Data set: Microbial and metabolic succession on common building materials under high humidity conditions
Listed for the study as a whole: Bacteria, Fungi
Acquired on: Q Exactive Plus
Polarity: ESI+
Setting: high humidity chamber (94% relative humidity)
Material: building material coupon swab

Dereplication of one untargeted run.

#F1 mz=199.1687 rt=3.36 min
> 33 %: 69.070 [C5H9+]; 111.117 [C8H15+]
8–33 %: 69.034 [C4H5O+]; 74.097
≤ 8 %: 55.055 [C4H7+]; 83.050 [C5H7O+]; 83.086 [C6H11+]; 85.029 [C4H5O2+]; 96.961; 100.076; 128.951; 147.065; 181.069; 181.086
ID: Ion formula C12H23O2+; adduct and structure open. Confidence 1.00.

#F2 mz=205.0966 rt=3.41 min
> 33 %: 146.060 [C9H8NO+]; 188.070 [C11H10NO2+]
8–33 %: 141.018; 144.080 [C10H10N+]; 149.023
≤ 8 %: 85.029; 87.044; 118.065 [C8H8N+]; 123.008; 147.063; 151.002; 159.091 [C10H11N2+]; 170.060 [C11H8NO+]; 189.074
ID: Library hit: Tryptophan; C11H12N2O2; [M+H]+; NC(Cc1c[nH]c2ccccc12)C(=O)O. The isomer O=C(O)CNCc1c[nH]c2ccccc12 fits about as well.

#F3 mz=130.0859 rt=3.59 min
> 33 %: 84.081 [C5H10N+]; 130.086 [C6H12NO2+ precursor]
8–33 %: 84.045 [C4H6NO+]; 88.076 [C4H10NO+]
≤ 8 %: 73.065; 85.029 [C4H5O2+]; 85.084
ID: Likely formula C6H11NO2 ([M+H]+, ion C6H12NO2+). Confidence 0.94.

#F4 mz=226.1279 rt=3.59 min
> 33 %: 85.029 [C4H5O2+]; 114.092; 127.039 [C6H7O3+]
8–33 %: 61.029 [C2H5O2+]; 69.034 [C4H5O+]; 97.029 [C5H5O2+]; 109.028 [C6H5O2+]; 145.049 [C6H9O4+]
≤ 8 %: 87.045 [C4H7O2+]; 95.086 [C7H11+]; 99.044 [C5H7O2+]; 105.034 [C7H5O+]; 109.101; 151.028
ID: Ion formula C8H20NO6+; adduct and structure open. Confidence 1.00.

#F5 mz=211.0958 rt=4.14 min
> 33 %: 105.033 [C7H5O+]; 125.023 [C6H5O3+]; 129.018 [C5H5O4+]; 149.059 [C9H9O2+]; 167.070 [C9H11O3+]; 195.101
8–33 %: 59.050 [C3H7O+]; 89.060 [C4H9O2+]; 91.055 [C7H7+]; 95.086 [C7H11+]; 139.002; 193.931; 195.121; 211.095 [C11H15O4+ precursor]
ID: Likely formula C11H14O4 ([M+H]+, ion C11H15O4+). Confidence 0.99.
Structure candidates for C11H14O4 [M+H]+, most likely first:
  2-(2-Hydroxyethoxy)ethyl benzoate, O=C(OCCOCCO)c1ccccc1: 0.44
  other: 0.56

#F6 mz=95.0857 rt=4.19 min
> 33 %: 67.055 [C5H7+]; 95.086 [C7H11+ precursor]
8–33 %: 68.050
≤ 8 %: 50.990; 51.068; 55.055 [C4H7+]; 56.965; 93.070
ID: Ion formula C7H11+; adduct and structure open. Confidence 1.00.

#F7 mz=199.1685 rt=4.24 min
> 33 %: 69.070 [C5H9+]; 111.117 [C8H15+]
8–33 %: 69.034 [C4H5O+]; 74.097; 85.029 [C4H5O2+]
≤ 8 %: 55.055 [C4H7+]; 67.055 [C5H7+]; 83.050 [C5H7O+]; 83.086 [C6H11+]; 95.086 [C7H11+]; 99.044 [C5H7O2+]; 107.049; 128.951; 147.065
ID: Ion formula C12H23O2+; adduct and structure open. Confidence 1.00.

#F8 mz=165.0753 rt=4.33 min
> 33 %: 69.034 [C4H5O+]; 73.065 [C4H9O+]; 83.050 [C5H7O+]
8–33 %: 57.034 [C3H5O+]; 59.050 [C3H7O+]; 84.960; 85.029 [C4H5O2+]; 90.948; 99.044 [C5H7O2+]; 111.044 [C6H7O2+]; 118.942; 129.055 [C6H9O3+]; 147.065 [C6H11O4+]; 165.076 [C6H13O5+ precursor]
ID: Likely formula C6H12O5 ([M+H]+, ion C6H13O5+). Confidence 0.73.
Structure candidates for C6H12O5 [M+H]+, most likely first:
  2-[(1R)-1,2-dihydroxyethyl]oxolane-3,4-diol, OCC(O)C1OCC(O)C1O: 0.11
  1,5-anhydro-glucitol, OCC1OCC(O)C(O)C1O: 0.10
  5-(hydroxymethyl)oxane-2,3,4-triol, OCC1COC(O)C(O)C1O: 0.03
  other: 0.76

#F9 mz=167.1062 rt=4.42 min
> 33 %: 69.034 [C4H5O+]; 81.070 [C6H9+]; 93.070 [C7H9+]; 99.044 [C5H7O2+]; 107.086 [C8H11+]; 109.065 [C7H9O+]; 109.101 [C8H13+]; 123.117 [C9H15+]; 151.111
8–33 %: 57.034 [C3H5O+]; 95.086 [C7H11+]; 117.054; 133.101; 135.066
ID: Ion formula C10H15O2+; adduct and structure open. Confidence 0.98.

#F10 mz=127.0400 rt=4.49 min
> 33 %: 69.034 [C4H5O+]; 81.034 [C5H5O+]; 81.070; 98.984; 109.029 [C6H5O2+]; 127.039 [C6H7O3+ precursor]
8–33 %: 67.055; 79.055; 80.993; 85.065; 97.029 [C5H5O2+]; 99.003; 109.065; 109.101
ID: Ion formula C6H7O3+; adduct and structure open. Confidence 0.92.

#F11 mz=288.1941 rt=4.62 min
> 33 %: 119.085 [C9H11+]
8–33 %: 69.070 [C5H9+]; 91.054 [C7H7+]; 95.049 [C6H7O+]; 107.049 [C7H7O+]; 111.117 [C8H15+]; 135.080 [C9H11O+]
≤ 8 %: 221.008
ID: Likely formula C18H22O2 ([M+NH4]+, ion C18H26NO2+). Confidence 0.97.
Structure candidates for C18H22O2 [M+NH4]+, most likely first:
  Dicumyl peroxide, CC(C)(OOC(C)(C)c1ccccc1)c1ccccc1: 0.10
  other: 0.90

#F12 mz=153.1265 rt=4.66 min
> 33 %: 69.034 [C4H5O+]
8–33 %: 57.034 [C3H5O+]; 71.050 [C4H7O+]; 73.065 [C4H9O+]; 78.997; 97.008; 99.044; 106.992; 117.055; 135.945; 153.127 [C10H17O+ precursor]
≤ 8 %: 71.013; 73.029; 107.085 [C8H11+]
ID: Ion formula C10H17O+; adduct and structure open. Confidence 1.00.

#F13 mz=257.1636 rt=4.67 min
> 33 %: 168.080 [C12H10N+]; 198.127 [C14H16N+]; 208.112 [C15H14N+]; 239.154 [C16H19N2+]
8–33 %: 104.107; 156.081 [C11H10N+]; 163.075; 183.090 [C12H11N2+]; 210.128; 226.123 [C15H16NO+]; 257.164 [C16H21N2O+ precursor]
≤ 8 %: 182.096; 185.107 [C12H13N2+]; 240.159
ID: Tentative: Chanoclavine-I (C16H20N2O, [M+H]+), CNC1Cc2c[nH]c3cccc(c23)C1C=C(C)CO, or a close isomer.

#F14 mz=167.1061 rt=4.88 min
> 33 %: 69.034 [C4H5O+]; 81.070 [C6H9+]; 93.070 [C7H9+]; 99.044 [C5H7O2+]; 107.086 [C8H11+]; 109.065 [C7H9O+]; 109.101 [C8H13+]; 123.117 [C9H15+]
8–33 %: 57.034 [C3H5O+]; 95.086 [C7H11+]; 117.055; 123.081 [C8H11O+]; 133.101; 151.112
ID: Likely formula C10H14O2 ([M+H]+, ion C10H15O2+). Confidence 0.74.
Structure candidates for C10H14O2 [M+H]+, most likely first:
  Nepetalactone, CC1=COC(=O)C2C(C)CCC12: 0.07
  Wine lactone, CC1=CC2OC(=O)C(C)C2CC1: 0.04
  other: 0.89

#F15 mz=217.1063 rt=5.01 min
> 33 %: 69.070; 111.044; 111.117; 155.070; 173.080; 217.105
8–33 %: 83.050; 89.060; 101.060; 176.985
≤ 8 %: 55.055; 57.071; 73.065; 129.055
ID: No confident match or formula.

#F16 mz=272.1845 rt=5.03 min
> 33 %: 85.029 [C4H5O2+]; 194.096; 222.091; 240.102; 241.104; 272.184 [C14H26NO4+ precursor]
8–33 %: 83.086 [C6H11+]; 179.034; 196.110; 212.107; 213.112 [C11H17O4+]; 223.095; 253.124
≤ 8 %: 195.100
ID: Lipid: CAR 7:1 (C14H25NO4, [M+H]+).

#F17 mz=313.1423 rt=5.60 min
> 33 %: 91.054 [C7H7+]; 149.023 [C8H5O3+]
8–33 %: 269.128
≤ 8 %: 92.058
ID: Benzyl butyl phthalate, CCCCOC(=O)c1ccccc1C(=O)OCc1ccccc1 or a close isomer (C19H20O4, [M+H]+). Confidence 0.97.
Structure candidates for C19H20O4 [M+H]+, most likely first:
  Benzyl butyl phthalate, CCCCOC(=O)c1ccccc1C(=O)OCc1ccccc1: 0.48
  other: 0.52

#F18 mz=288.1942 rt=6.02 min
> 33 %: 119.085 [C9H11+]
8–33 %: 69.070 [C5H9+]; 91.055 [C7H7+]; 95.049 [C6H7O+]; 107.049 [C7H7O+]; 111.117 [C8H15+]; 135.080 [C9H11O+]; 229.096; 230.100
≤ 8 %: 120.089
ID: Likely formula C18H22O2 ([M+NH4]+, ion C18H26NO2+). Class: Benzene and substituted derivatives. Confidence 0.95.
Structure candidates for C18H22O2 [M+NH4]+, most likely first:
  Dicumyl peroxide, CC(C)(OOC(C)(C)c1ccccc1)c1ccccc1: 0.10
  other: 0.90

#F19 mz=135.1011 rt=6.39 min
> 33 %: 73.065 [C4H9O+]
8–33 %: 69.034 [C4H5O+]; 89.060 [C4H9O2+]; 107.049
≤ 8 %: 57.034; 59.050 [C3H7O+]; 73.029; 74.068; 95.049; 107.086
ID: Ion formula C6H15O3+; adduct and structure open. Class: Organooxygen compounds. Confidence 1.00.

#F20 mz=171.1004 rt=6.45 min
> 33 %: 69.070 [C5H9+]; 83.086 [C6H11+]; 93.070 [C7H9+]; 107.086 [C8H11+]; 111.080 [C7H11O+]; 125.096 [C8H13O+]; 153.090 [C9H13O2+]; 153.127; 171.100 [C9H15O3+ precursor]
8–33 %: 95.086 [C7H11+]; 97.065 [C6H9O+]; 99.044 [C5H7O2+]; 109.101 [C8H13+]; 135.116
ID: Likely formula C9H14O3 ([M+H]+, ion C9H15O3+). Confidence 0.93.
Structure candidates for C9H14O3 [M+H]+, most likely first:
  4-hydroxybut-2-enyl 2-methylbut-2-enoate, CC=C(C)C(=O)OCC=CCO: 0.18
  [(Z)-hex-2-enyl] 2-oxopropanoate, CCCC=CCOC(=O)C(C)=O: 0.04
  other: 0.78

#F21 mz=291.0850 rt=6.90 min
> 33 %: 123.044 [C7H7O2+]; 139.039 [C7H7O3+]
8–33 %: 147.044 [C9H7O2+]; 165.055 [C9H9O3+]; 207.065 [C11H11O4+]
≤ 8 %: 116.867; 135.980; 161.837; 170.801; 245.093
ID: Neutral formula C15H14O6 ([M+H]+); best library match epicatechin, SMILES Oc1cc(O)c2c(c1)OC(c1ccc(O)c(O)c1)C(O)C2. The spectrum does not separate it from 3`,4,4`,5,7-Pentahydroxyflavan (Oc1cc(O)c2c(c1)OC(c1ccc(O)c(O)c1)CC2O).

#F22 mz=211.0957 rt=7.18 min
> 33 %: 105.034 [C7H5O+]; 149.059 [C9H9O2+]
8–33 %: 81.070 [C6H9+]; 89.060 [C4H9O2+]; 95.086 [C7H11+]; 105.070 [C8H9+]; 109.101 [C8H13+]; 125.023 [C6H5O3+]; 129.018 [C5H5O4+]; 133.065 [C9H9O+]; 137.059 [C8H9O2+]; 151.039 [C8H7O3+]; 151.075 [C9H11O2+]; 211.096 [C11H15O4+ precursor]
ID: Ion formula C11H15O4+; adduct and structure open. Confidence 1.00.

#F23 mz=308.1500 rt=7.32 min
> 33 %: 71.050 [C4H7O+]; 85.065 [C5H9O+]; 133.101 [C10H13+]; 151.111 [C10H15O+]; 169.122 [C10H17O2+]
8–33 %: 67.055 [C5H7+]; 109.101 [C8H13+]; 291.125 [C13H23O5S+]
≤ 8 %: 91.054 [C7H7+]; 107.086 [C8H11+]; 139.111 [C9H15O+]; 170.126; 187.133 [C10H19O3+]; 280.013
ID: Ion formula C13H26NO5S+; adduct and structure open. Confidence 0.98.

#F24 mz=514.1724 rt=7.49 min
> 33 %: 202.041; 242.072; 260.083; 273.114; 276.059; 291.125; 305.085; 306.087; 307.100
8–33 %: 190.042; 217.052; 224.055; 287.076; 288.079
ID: No confident match or formula.

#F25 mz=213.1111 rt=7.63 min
> 33 %: 167.070 [C9H11O3+]
8–33 %: 83.013 [C4H3O2+]; 107.049 [C7H7O+]; 125.023 [C6H5O3+]; 135.080 [C9H11O+]; 163.075 [C10H11O2+]; 195.065; 195.101 [C11H15O3+]
≤ 8 %: 81.070 [C6H9+]; 84.960; 89.060 [C4H9O2+]; 168.073; 177.127; 213.111 [C11H17O4+ precursor]
ID: Likely formula C11H16O4 ([M+H]+, ion C11H17O4+). Confidence 0.93.
Structure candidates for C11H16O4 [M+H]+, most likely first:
  4-(3-hydroxypropyl)-2,6-dimethoxyphenol, COc1cc(CCCO)cc(OC)c1O: 0.38
  other: 0.62

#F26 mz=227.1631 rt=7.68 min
> 33 %: 109.101 [C8H13+]; 151.111 [C10H15O+]
8–33 %: 93.070 [C7H9+]; 99.080 [C6H11O+]; 114.091; 121.101 [C9H13+]; 123.080 [C8H11O+]; 127.112 [C8H15O+]; 133.101 [C10H13+]; 149.131 [C11H17+]; 173.132 [C13H17+]; 191.142 [C13H19O+]; 209.153 [C13H21O2+]; 210.064
ID: Ion formula C13H23O3+; adduct and structure open. Confidence 1.00.

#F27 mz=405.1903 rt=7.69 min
> 33 %: 167.070 [C9H11O3+]
8–33 %: 161.059 [C10H9O2+]; 163.075 [C10H11O2+]; 168.073; 193.086 [C11H13O3+]; 319.081 [C16H15O7+]; 320.114
≤ 8 %: 97.029; 131.049; 151.075 [C9H11O2+]; 152.070; 192.065
ID: Ion formula C22H29O7+; adduct and structure open. Confidence 0.98.
Structure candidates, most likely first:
  COc1cc(CCC(=O)CC(O)CCc2cc(OC)c(O)c(OC)c2)ccc1O as [M+H]+: 0.09
  5,5'-Dimethoxysecoisolariciresinol, COc1cc(CC(CO)C(CO)Cc2cc(OC)c(O)c(OC)c2)cc(OC)c1O as [M+H-H2O]+: 0.04
  COc1cc(CC(O)C(O)CC(O)CCc2cc(OC)c(O)c(OC)c2)ccc1O as [M+H-H2O]+: 0.04
  other: 0.83

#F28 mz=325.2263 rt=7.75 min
> 33 %: 86.097 [C5H12N+]; 91.055 [C7H7+ benzyl/tropylium]; 233.164 [C14H21N2O+]
8–33 %: 84.081 [C5H10N+]; 325.226 [C21H29N2O+ precursor]
≤ 8 %: 87.100; 234.168; 266.058; 276.034
ID: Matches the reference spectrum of Denatonium. Formula C21H29N2O, ion [M]+, structure CC[N+](CC)(CC(=O)Nc1c(C)cccc1C)Cc1ccccc1. Isomers are not excluded.

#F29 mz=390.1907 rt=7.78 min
> 33 %: 193.071 [C8H9N4O2+]; 322.128 [C17H16N5O2+ (piece *C12CC3C(O)=NC(=Cc4cnc[nH]4)C(=O)N3C1Nc1ccccc12)]; 390.191 [C22H24N5O2+ precursor]
8–33 %: 198.127 [C14H16N+]; 323.131
≤ 8 %: 149.023; 191.055 [C8H7N4O2+]; 192.063; 194.075; 334.128
ID: Putatively Roquefortine C (C22H23N5O2, [M+H]+): C=CC(C)(C)C12CC3C(O)=NC(=Cc4cnc[nH]4)C(=O)N3C1Nc1ccccc12

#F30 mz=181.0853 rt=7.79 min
> 33 %: 89.060 [C4H9O2+]; 125.023 [C6H5O3+]; 181.085 [C10H13O3+ precursor]
8–33 %: 57.071 [C4H9+]; 107.070; 121.101; 135.080 [C9H11O+]; 163.132
≤ 8 %: 83.049 [C5H7O+]; 93.070 [C7H9+]; 105.034 [C7H5O+]; 107.085 [C8H11+]; 111.968; 163.112
ID: Ion formula C10H13O3+; adduct and structure open. May be an in-source fragment. Confidence 1.00.

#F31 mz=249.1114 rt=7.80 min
> 33 %: 249.111 [C14H17O4+ precursor]
8–33 %: 131.085 [C10H11+]; 159.080 [C11H11O+]; 161.096 [C11H13O+]; 187.075 [C12H11O2+]; 189.090 [C12H13O2+]; 204.078 [C12H12O3+•]; 231.101 [C14H15O3+]
≤ 8 %: 129.070 [C10H9+]; 157.064 [C11H9O+]; 171.080 [C12H11O+]; 171.116 [C13H15+]; 213.127; 221.116 [C13H17O3+]
ID: Ion formula C14H17O4+; adduct and structure open. Confidence 1.00.

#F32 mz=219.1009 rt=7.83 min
> 33 %: 159.080 [C11H11O+]; 189.090 [C12H13O2+]; 201.090 [C13H13O2+]; 219.101 [C13H15O3+ precursor]
8–33 %: 69.070 [C5H9+]; 81.070 [C6H9+]; 95.086 [C7H11+]; 129.069 [C10H9+]; 131.086 [C10H11+]; 145.101 [C11H13+]; 157.065 [C11H9O+]; 159.116; 174.068 [C11H10O2+•]
≤ 8 %: 201.164
ID: Ion formula C13H15O3+; adduct and structure open. Confidence 1.00.

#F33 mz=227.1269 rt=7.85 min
> 33 %: 109.101 [C8H13+]; 114.091; 125.096 [C8H13O+]; 163.111 [C11H15O+]; 167.070 [C9H11O3+]; 227.127 [C12H19O4+ precursor]
8–33 %: 97.101 [C7H13+]; 107.086 [C8H11+]; 123.080 [C8H11O+]; 135.080 [C9H11O+]; 151.112 [C10H15O+]; 163.940; 171.103; 209.152
ID: Ion formula C12H19O4+; adduct and structure open. Confidence 0.99.
